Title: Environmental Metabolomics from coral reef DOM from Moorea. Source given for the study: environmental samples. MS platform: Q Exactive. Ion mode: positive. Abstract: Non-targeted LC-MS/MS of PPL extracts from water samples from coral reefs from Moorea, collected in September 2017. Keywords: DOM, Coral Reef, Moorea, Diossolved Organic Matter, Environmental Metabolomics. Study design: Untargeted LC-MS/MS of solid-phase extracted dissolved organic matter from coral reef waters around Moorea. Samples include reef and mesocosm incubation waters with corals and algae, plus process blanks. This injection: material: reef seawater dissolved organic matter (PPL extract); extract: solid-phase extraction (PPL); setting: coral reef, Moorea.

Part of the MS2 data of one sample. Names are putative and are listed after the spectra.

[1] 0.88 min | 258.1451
Major [10-100%] at m/z 141.102 [C7H13N2O+]; 169.097 [C8H13N2O2+ loss of C3H7NO2]; 161.092 [C6H13N2O3+ loss of C5H7NO]; 258.145 [C11H20N3O4+ (precursor)]; 144.066 [C6H10NO3+].
Minor [0-10%] at m/z 142.939.
[2] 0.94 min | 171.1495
Major [10-100%] at m/z 171.149 [C9H19N2O+ (precursor)]; 89.071 [C3H9N2O+ loss of C6H10]; 148.018; 88.953; 83.086 [C6H11+ loss of C3H8N2O]; 97.008.
Minor [0-10%] at m/z 130.008; 111.044; 84.045 [C4H6NO+ loss of C5H13N]; 120.024; 130.017; 125.060; 111.080 [C7H11O+ loss of C2H8N2]; 97.065 [C6H9O+ loss of C3H10N2]; 157.014; 83.049 [C5H7O+ loss of C4H12N2]; 125.096 [C8H13O+ loss of CH6N2]; 139.039; 153.055; 133.008; 107.085 [C8H11+ loss of CH8N2O]; 93.070 [C7H9+ loss of C2H10N2O].
[3] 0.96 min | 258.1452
Major [10-100%] at m/z 187.108 [C8H15N2O3+ loss of C3H5NO]; 141.102 [C7H13N2O+]; 169.097 [C8H13N2O2+ loss of C3H7NO2]; 258.145 [C11H20N3O4+ (precursor)]; 161.093 [C6H13N2O3+ loss of C5H7NO]; 216.951.
Minor [0-10%] at m/z 194.162; 222.157; 226.181; 234.957; 84.960.
[4] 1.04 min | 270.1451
Major [10-100%] at m/z 125.107 [C7H13N2+]; 181.097 [C9H13N2O2+ loss of C3H7NO2]; 270.145 [C12H20N3O4+ (precursor)]; 153.102 [C8H13N2O+]; 173.093 [C7H13N2O3+ loss of C5H7NO]; 102.055 [C4H8NO2+]; 246.994.
Minor [0-10%] at m/z 248.972; 250.951.
[5] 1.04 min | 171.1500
Major [10-100%] at m/z 171.149 [C9H19N2O+ (precursor)]; 89.071 [C3H9N2O+ loss of C6H10]; 83.086 [C6H11+ loss of C3H8N2O]; 88.953; 148.018; 139.095.
Minor [0-10%] at m/z 97.008; 130.008; 111.044; 120.024; 157.014; 125.060; 106.963; 97.065 [C6H9O+ loss of C3H10N2]; 111.081 [C7H11O+ loss of C2H8N2]; 130.017; 83.049 [C5H7O+ loss of C4H12N2]; 139.039; 153.055; 153.016; 125.096 [C8H13O+ loss of CH6N2]; 97.028.
[6] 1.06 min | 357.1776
Major [10-100%] at m/z 127.087 [C6H11N2O+]; 155.082 [C7H11N2O2+]; 203.103 [C8H15N2O4+].
Minor [0-10%] at m/z 86.060 [C4H8NO+]; 357.178 [C15H25N4O6+ (precursor)].
[7] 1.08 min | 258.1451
Major [10-100%] at m/z 127.087 [C6H11N2O+]; 155.082 [C7H11N2O2+]; 201.124 [C9H17N2O3+ loss of C2H3NO]; 258.147 [C11H20N3O4+ (precursor)].
Minor [0-10%] at m/z 128.071 [C6H10NO2+]; 226.180; 216.951; 187.108 [C8H15N2O3+ loss of C3H5NO]; 241.118 [C11H17N2O4+ loss of NH3]; 234.958; 194.162.
[8] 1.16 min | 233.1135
Major [10-100%] at m/z 102.055 [C4H8NO2+]; 104.071 [C4H10NO2+]; 162.076 [C6H12NO4+ loss of C3H5NO]; 173.092 [C7H13N2O3+ loss of C2H4O2]; 124.039 [C6H6NO2+]; 88.039 [C3H6NO2+]; 215.104 [C9H15N2O4+ loss of H2O]; 233.114 [C9H17N2O5+ (precursor)]; 201.087 [C8H13N2O4+ loss of CH4O]; 184.060 [C8H10NO4+ loss of CH7NO].
Minor [0-10%] at m/z 194.940; 141.066 [C6H9N2O2+ loss of C3H8O3]; 159.076 [C6H11N2O3+ loss of C3H6O2]; 98.060 [C5H8NO+]; 128.071 [C6H10NO2+]; 84.045 [C4H6NO+]; 90.055 [C3H8NO2+]; 99.055 [C4H7N2O+].
[9] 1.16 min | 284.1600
Major [10-100%] at m/z 187.108 [C8H15N2O3+ loss of C5H7NO]; 284.161 [C13H22N3O4+ (precursor)].
Minor [0-10%] at m/z 127.039 [C6H7O3+]; 126.055 [C6H8NO2+]; 98.060 [C5H8NO+].
[10] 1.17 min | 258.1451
Major [10-100%] at m/z 127.087 [C6H11N2O+]; 155.082 [C7H11N2O2+]; 201.124 [C9H17N2O3+ loss of C2H3NO].
Minor [0-10%] at m/z 258.146 [C11H20N3O4+ (precursor)]; 128.071 [C6H10NO2+]; 241.120.
[11] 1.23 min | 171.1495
Major [10-100%] at m/z 171.149 [C9H19N2O+ (precursor)]; 89.071 [C3H9N2O+ loss of C6H10]; 83.086 [C6H11+ loss of C3H8N2O]; 88.953; 148.018; 97.008.
Minor [0-10%] at m/z 111.044; 130.008; 120.024; 157.013; 97.065 [C6H9O+ loss of C3H10N2]; 125.060; 153.055; 139.039; 111.081 [C7H11O+ loss of C2H8N2]; 106.963; 83.049 [C5H7O+ loss of C4H12N2].
[12] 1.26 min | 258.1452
Major [10-100%] at m/z 127.087 [C6H11N2O+]; 155.082 [C7H11N2O2+]; 201.124 [C9H17N2O3+ loss of C2H3NO].
Minor [0-10%] at m/z 258.146 [C11H20N3O4+ (precursor)]; 128.071 [C6H10NO2+]; 241.119 [C11H17N2O4+ loss of NH3].
[13] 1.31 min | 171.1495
Major [10-100%] at m/z 171.149 [C9H19N2O+ (precursor)]; 89.071 [C3H9N2O+ loss of C6H10]; 88.953; 83.086 [C6H11+ loss of C3H8N2O]; 148.019; 97.008.
Minor [0-10%] at m/z 130.008; 111.044; 120.024; 125.060; 111.081 [C7H11O+ loss of C2H8N2]; 157.013; 97.065 [C6H9O+ loss of C3H10N2]; 153.055; 93.070 [C7H9+ loss of C2H10N2O]; 106.963; 139.039.
[14] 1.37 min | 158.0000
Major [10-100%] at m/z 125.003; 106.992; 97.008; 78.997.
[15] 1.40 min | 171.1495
Major [10-100%] at m/z 171.149 [C9H19N2O+ (precursor)]; 89.071 [C3H9N2O+ loss of C6H10]; 83.086 [C6H11+ loss of C3H8N2O]; 88.953; 148.018.
Minor [0-10%] at m/z 130.008; 111.044; 97.008; 120.024; 111.081 [C7H11O+ loss of C2H8N2]; 157.013; 125.096 [C8H13O+ loss of CH6N2]; 125.060; 97.065 [C6H9O+ loss of C3H10N2]; 130.017; 148.028; 139.039; 97.028; 153.054; 83.049 [C5H7O+ loss of C4H12N2]; 107.086 [C8H11+ loss of CH8N2O].
[16] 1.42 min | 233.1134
Major [10-100%] at m/z 144.066 [C6H10NO3+ loss of C3H7NO2]; 184.061 [C8H10NO4+ loss of CH7NO]; 176.092 [C7H14NO4+ loss of C2H3NO]; 141.066 [C6H9N2O2+ loss of C3H8O3]; 84.045 [C4H6NO+]; 116.071 [C5H10NO2+]; 173.093 [C7H13N2O3+ loss of C2H4O2]; 124.039 [C6H6NO2+]; 201.087 [C8H13N2O4+ loss of CH4O]; 158.082 [C7H12NO3+ loss of C2H5NO2]; 102.055 [C4H8NO2+]; 233.115 [C9H17N2O5+ (precursor)].
Minor [0-10%] at m/z 96.044 [C5H6NO+]; 128.071 [C6H10NO2+]; 84.960; 159.065 [C7H11O4+ loss of C2H6N2O]; 104.071 [C4H10NO2+]; 176.939; 204.934; 158.927; 113.071 [C5H9N2O+].
[17] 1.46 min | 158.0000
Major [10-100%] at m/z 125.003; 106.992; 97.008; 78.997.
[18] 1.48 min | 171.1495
Major [10-100%] at m/z 171.149 [C9H19N2O+ (precursor)]; 89.071 [C3H9N2O+ loss of C6H10]; 88.953; 83.086 [C6H11+ loss of C3H8N2O]; 148.019; 97.008.
Minor [0-10%] at m/z 111.044; 130.008; 125.060; 157.013; 111.080 [C7H11O+ loss of C2H8N2]; 97.065 [C6H9O+ loss of C3H10N2]; 153.055; 120.024; 106.963; 107.086 [C8H11+ loss of CH8N2O]; 97.029.
[19] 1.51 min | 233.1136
Major [10-100%] at m/z 144.066 [C6H10NO3+ loss of C3H7NO2]; 184.061 [C8H10NO4+ loss of CH7NO]; 176.092 [C7H14NO4+ loss of C2H3NO]; 141.066 [C6H9N2O2+ loss of C3H8O3]; 84.045 [C4H6NO+]; 116.071 [C5H10NO2+]; 173.092 [C7H13N2O3+ loss of C2H4O2]; 124.040 [C6H6NO2+]; 201.087 [C8H13N2O4+ loss of CH4O]; 158.082 [C7H12NO3+ loss of C2H5NO2]; 96.045 [C5H6NO+]; 233.114 [C9H17N2O5+ (precursor)].
Minor [0-10%] at m/z 159.065 [C7H11O4+ loss of C2H6N2O]; 176.939; 128.071 [C6H10NO2+]; 84.960; 204.934.
[20] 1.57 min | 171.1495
Major [10-100%] at m/z 171.149 [C9H19N2O+ (precursor)]; 89.071 [C3H9N2O+ loss of C6H10]; 88.953; 83.086 [C6H11+ loss of C3H8N2O]; 148.019; 111.044.
Minor [0-10%] at m/z 97.008; 130.009; 120.024; 157.013; 125.060; 97.065 [C6H9O+ loss of C3H10N2]; 83.050 [C5H7O+ loss of C4H12N2]; 111.081 [C7H11O+ loss of C2H8N2]; 153.055; 107.085 [C8H11+ loss of CH8N2O]; 93.070 [C7H9+ loss of C2H10N2O].
[21] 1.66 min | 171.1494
Major [10-100%] at m/z 171.149 [C9H19N2O+ (precursor)]; 89.071 [C3H9N2O+ loss of C6H10]; 83.086 [C6H11+ loss of C3H8N2O]; 88.953; 148.018.
Minor [0-10%] at m/z 97.008; 111.044; 130.008; 111.080 [C7H11O+ loss of C2H8N2]; 120.024; 125.060; 157.014; 97.065 [C6H9O+ loss of C3H10N2]; 153.055; 83.049 [C5H7O+ loss of C4H12N2]; 157.050; 139.039; 79.055 [C6H7+ loss of C3H12N2O]; 107.086 [C8H11+ loss of CH8N2O].
[22] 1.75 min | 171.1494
Major [10-100%] at m/z 171.149 [C9H19N2O+ (precursor)]; 89.071 [C3H9N2O+ loss of C6H10]; 88.953; 83.086 [C6H11+ loss of C3H8N2O]; 148.019; 111.044.
Minor [0-10%] at m/z 130.008; 97.008; 120.024; 157.013; 111.081 [C7H11O+ loss of C2H8N2]; 125.060; 153.055; 93.070 [C7H9+ loss of C2H10N2O]; 79.054 [C6H7+ loss of C3H12N2O]; 83.049 [C5H7O+ loss of C4H12N2]; 106.963.
[23] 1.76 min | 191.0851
Major [10-100%] at m/z 191.085 [C7H15N2O2S+ (precursor)]; 105.048 [C3H9N2S+ loss of C4H6O2]; 87.044 [C4H7O2+]; 88.022 [C3H6NS+].
Minor [0-10%] at m/z 159.059 [C6H11N2OS+ loss of CH4O].
[24] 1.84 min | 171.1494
Major [10-100%] at m/z 171.150 [C9H19N2O+ (precursor)]; 89.071 [C3H9N2O+ loss of C6H10]; 88.953; 83.086 [C6H11+ loss of C3H8N2O]; 148.019.
Minor [0-10%] at m/z 130.008; 97.008; 111.044; 120.024; 111.081 [C7H11O+ loss of C2H8N2]; 157.014; 153.054; 106.963; 125.060; 97.029; 97.065 [C6H9O+ loss of C3H10N2]; 139.039; 157.049; 153.091; 107.085 [C8H11+ loss of CH8N2O]; 83.049 [C5H7O+ loss of C4H12N2].
[25] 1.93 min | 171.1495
Major [10-100%] at m/z 171.149 [C9H19N2O+ (precursor)]; 89.071 [C3H9N2O+ loss of C6H10]; 88.953; 83.086 [C6H11+ loss of C3H8N2O]; 148.019; 97.008.
Minor [0-10%] at m/z 130.008; 111.044; 120.024; 125.060; 157.014; 111.081 [C7H11O+ loss of C2H8N2]; 106.963; 107.086 [C8H11+ loss of CH8N2O]; 153.055; 97.065 [C6H9O+ loss of C3H10N2].

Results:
1 (258.1451): C11H20N3O4+; most likely C11H19N3O4 as [M+H]+. No structure assigned. Confidence 1.00.
2 (171.1495): C9H19N2O+; most likely C9H18N2O as [M+H]+. No structure assigned.
3 (258.1452): C11H20N3O4+; most likely C11H19N3O4 as [M+H]+. No structure assigned. Class: Carboxylic acids and derivatives. Confidence 0.98.
Structure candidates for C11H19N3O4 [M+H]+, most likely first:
- Ala-Pro-Ala, CC(N)C(=O)N1CCCC1C(=O)NC(C)C(=O)O, p=15%
- CNCC(=O)N1CCCC1C(=O)NC(C)C(=O)O (in silico), p=3%
- something else, p=82%
4 (270.1451): C12H20N3O4+; most likely C12H19N3O4 as [M+H]+. No structure assigned.
5 (171.1500): C9H19N2O+; most likely C9H18N2O as [M+H]+. No structure assigned. Confidence 0.94.
6 (357.1776): C15H25N4O6+; most likely C15H24N4O6 as [M+H]+. No structure assigned. Confidence 1.00.
7 (258.1451): C11H20N3O4+; most likely C11H19N3O4 as [M+H]+. No structure assigned.
Structure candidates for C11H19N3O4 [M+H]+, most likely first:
- COC(=O)C(C)NC(=O)C1CCCN1C(=O)CN (in silico), p=21%
- something else, p=79%
8 (233.1135): C9H17N2O5+; most likely C9H16N2O5 as [M+H]+. No structure assigned. Class: Carboxylic acids and derivatives. Confidence 0.99.
9 (284.1600): C13H22N3O4+; most likely C13H21N3O4 as [M+H]+. No structure assigned. Confidence 0.99.
Structure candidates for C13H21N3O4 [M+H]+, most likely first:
- Pro-Pro-Ala, CC(NC(=O)C1CCCN1C(=O)C1CCCN1)C(=O)O, p=48%
- something else, p=52%
10 (258.1451): C11H20N3O4+; most likely C11H19N3O4 as [M+H]+. No structure assigned. Class: Polypeptides.
Structure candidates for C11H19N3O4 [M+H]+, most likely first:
- COC(=O)C(C)NC(=O)C1CCCN1C(=O)CN (in silico), p=21%
- something else, p=79%
11 (171.1495): C9H19N2O+; most likely C9H18N2O as [M+H]+. No structure assigned.
12 (258.1452): C11H20N3O4+; most likely C11H19N3O4 as [M+H]+. No structure assigned. Confidence 0.99.
Structure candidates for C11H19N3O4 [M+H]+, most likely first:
- COC(=O)C(C)NC(=O)C1CCCN1C(=O)CN (in silico), p=21%
- something else, p=79%
13 (171.1495): C9H19N2O+; most likely C9H18N2O as [M+H]+. No structure assigned.
14 (158.0000): Not annotated.
15 (171.1495): C9H19N2O+; most likely C9H18N2O as [M+H]+. No structure assigned. Confidence 0.95.
16 (233.1134): C9H17N2O5+; most likely C9H16N2O5 as [M+H]+. No structure assigned. Class: Carboxylic acids and derivatives. Confidence 0.97.
17 (158.0000): Unassigned.
18 (171.1495): C9H19N2O+; most likely C9H18N2O as [M+H]+. No structure assigned. Confidence 0.96.
19 (233.1136): C9H17N2O5+; most likely C9H16N2O5 as [M+H]+. No structure assigned. Class: Carboxylic acids and derivatives. Confidence 0.97.
20 (171.1495): C9H19N2O+; most likely C9H18N2O as [M+H]+. No structure assigned. Confidence 0.95.
21 (171.1494): C9H19N2O+; most likely C9H18N2O as [M+H]+. No structure assigned. Confidence 0.95.
22 (171.1494): C9H19N2O+; most likely C9H18N2O as [M+H]+. No structure assigned.
23 (191.0851): C7H15N2O2S+; most likely C7H14N2O2S as [M+H]+. No structure assigned.
24 (171.1494): C9H19N2O+; most likely C9H18N2O as [M+H]+. No structure assigned. Confidence 0.95.
25 (171.1495): C9H19N2O+; most likely C9H18N2O as [M+H]+. No structure assigned.
